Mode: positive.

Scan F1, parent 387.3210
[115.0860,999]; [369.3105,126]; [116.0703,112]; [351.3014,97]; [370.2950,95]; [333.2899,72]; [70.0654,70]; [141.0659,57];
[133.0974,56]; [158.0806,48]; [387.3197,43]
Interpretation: Ion formula probably C21H43N2O4+. (p = 0.80). Retention 8.2 min.
Peak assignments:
70.0654 = C4H8N+
115.0860 = C5H11N2O+
116.0703 = C5H10NO2+
133.0974 = C5H13N2O2+
141.0659 = C6H9N2O2+
158.0806 = C7H12NO3+
333.2899 = C21H37N2O+ (3 H2O lost)
351.3014 = C21H39N2O2+ (2 H2O lost)
369.3105 = C21H41N2O3+ (H2O lost)
370.2950 = C21H40NO4+ (NH3 lost)
387.3197 = C21H43N2O4+ precursor

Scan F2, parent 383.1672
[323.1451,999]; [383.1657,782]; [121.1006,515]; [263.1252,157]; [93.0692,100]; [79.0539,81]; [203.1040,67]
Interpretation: Likely formula C17H28O8 ([M+Na]+, ion C17H28NaO8+). Class: Carboxylic acids and derivatives. (p = 0.98). Retention 7.6 min.
Peak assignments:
79.0539 = C6H7+
93.0692 = C7H9+
121.1006 = C9H13+
203.1040 = C11H16NaO2+ (C6H12O6 lost)
323.1451 = C15H24NaO6+ (C2H4O2 lost)
383.1657 = C17H28NaO8+ precursor
Possible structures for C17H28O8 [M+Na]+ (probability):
[5-acetyloxy-3,3-bis(2-acetyloxyethyl)pentyl] acetate, CC(=O)OCCC(CCOC(C)=O)(CCOC(C)=O)CCOC(C)=O 0.24
4,6,8-triacetyloxynonan-2-yl acetate, CC(=O)OC(C)CC(CC(CC(C)OC(C)=O)OC(C)=O)OC(C)=O 0.17
[(2R,3R,4R,5S)-3,4,5-triacetyloxynonan-2-yl] acetate, CCCCC(OC(C)=O)C(OC(C)=O)C(OC(C)=O)C(C)OC(C)=O 0.06
[(2S,3S,4R)-2,3,4-triacetyloxynonyl] acetate, CCCCCC(OC(C)=O)C(OC(C)=O)C(COC(C)=O)OC(C)=O 0.04
none of these 0.49

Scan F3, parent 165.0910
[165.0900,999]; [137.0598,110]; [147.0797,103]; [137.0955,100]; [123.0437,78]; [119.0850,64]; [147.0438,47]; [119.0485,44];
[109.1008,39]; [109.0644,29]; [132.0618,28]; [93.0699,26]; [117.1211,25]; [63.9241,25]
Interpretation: Ion formula C10H13O2+; adduct and structure open. (p = 1.00). Retention 0.2 min.
Peak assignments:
93.0699 = C7H9+ (C3H4O2 lost)
109.0644 = C7H9O+ (C3H4O lost)
109.1008 = C8H13+ (C2O2 lost)
119.0485 = C8H7O+ (C2H6O lost)
119.0850 = C9H11+ (CH2O2 lost)
123.0437 = C7H7O2+ (C3H6 lost)
137.0598 = C8H9O2+ (C2H4 lost)
137.0955 = C9H13O+ (CO lost)
147.0797 = C10H11O+ (H2O lost)
165.0900 = C10H13O2+ precursor

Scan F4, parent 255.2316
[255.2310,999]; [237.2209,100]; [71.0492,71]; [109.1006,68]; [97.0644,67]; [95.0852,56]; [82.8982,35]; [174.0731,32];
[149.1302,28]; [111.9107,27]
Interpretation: Ion formula C16H31O2+; adduct and structure open. (p = 0.98). Retention 7.9 min.
Peak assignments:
71.0492 = C4H7O+ (C12H24O lost)
95.0852 = C7H11+ (C9H20O2 lost)
97.0644 = C6H9O+ (C10H22O lost)
109.1006 = C8H13+ (C8H18O2 lost)
237.2209 = C16H29O+ (H2O lost)
255.2310 = C16H31O2+ precursor

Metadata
Instrument: LTQ Orbitrap Elite
Run type: blank
Project: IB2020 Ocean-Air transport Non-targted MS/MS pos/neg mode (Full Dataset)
